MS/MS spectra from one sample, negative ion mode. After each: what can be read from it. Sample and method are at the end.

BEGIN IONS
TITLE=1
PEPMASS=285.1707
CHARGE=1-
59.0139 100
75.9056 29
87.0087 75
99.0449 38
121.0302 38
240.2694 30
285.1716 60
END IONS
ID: Composition C15H25O5-; not identified further. Estimated probability 0.92. RT 4.3 min. Energy setting: 30.
Peak assignments: m/z 59.0139 C2H3O2-; m/z 87.0087 C3H3O3-; m/z 99.0449 C5H7O2-; m/z 121.0302 C7H5O2-; m/z 285.1716 C15H25O5- (precursor)

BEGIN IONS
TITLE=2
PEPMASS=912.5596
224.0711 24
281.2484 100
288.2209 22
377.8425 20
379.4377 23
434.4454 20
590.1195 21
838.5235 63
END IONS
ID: Not annotated. RT 4.3 min. Energy setting: 30.

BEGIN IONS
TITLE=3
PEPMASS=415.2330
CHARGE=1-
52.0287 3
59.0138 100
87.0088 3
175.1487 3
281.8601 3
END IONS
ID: Composition C21H35O8-; not identified further. Estimated probability 0.92. RT 4.3 min. Energy setting: 30.
Peak assignments: m/z 59.0138 C2H3O2-

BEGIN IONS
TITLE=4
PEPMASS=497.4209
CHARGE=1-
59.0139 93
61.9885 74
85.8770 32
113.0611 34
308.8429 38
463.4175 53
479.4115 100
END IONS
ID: Composition C30H57O5-; not identified further. Estimated probability 0.93. RT 4.3 min. Energy setting: 30.
Peak assignments: m/z 59.0139 C2H3O2-; m/z 113.0611 C6H9O2-; m/z 479.4115 C30H55O4- loss of H2O

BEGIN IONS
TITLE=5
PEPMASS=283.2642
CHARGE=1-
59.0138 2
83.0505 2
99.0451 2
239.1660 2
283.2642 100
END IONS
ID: Composition C18H35O2-; not identified further. Estimated probability 0.97. RT 4.3 min. Energy setting: 30.
Peak assignments: m/z 59.0138 C2H3O2-; m/z 83.0505 C5H7O-; m/z 99.0451 C5H7O2-; m/z 283.2642 C18H35O2- (precursor)

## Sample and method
Species: Caenorhabditis elegans
MS platform: Thermo Orbitrap ID-X Tribrid
Genotype: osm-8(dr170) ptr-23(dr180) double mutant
Material: whole worms (day 1 adults)
Method: negative mode lipidomics, C18
Time: day 1 adult
Medium: NGM plates with OP50, 51 mM NaCl
Sample: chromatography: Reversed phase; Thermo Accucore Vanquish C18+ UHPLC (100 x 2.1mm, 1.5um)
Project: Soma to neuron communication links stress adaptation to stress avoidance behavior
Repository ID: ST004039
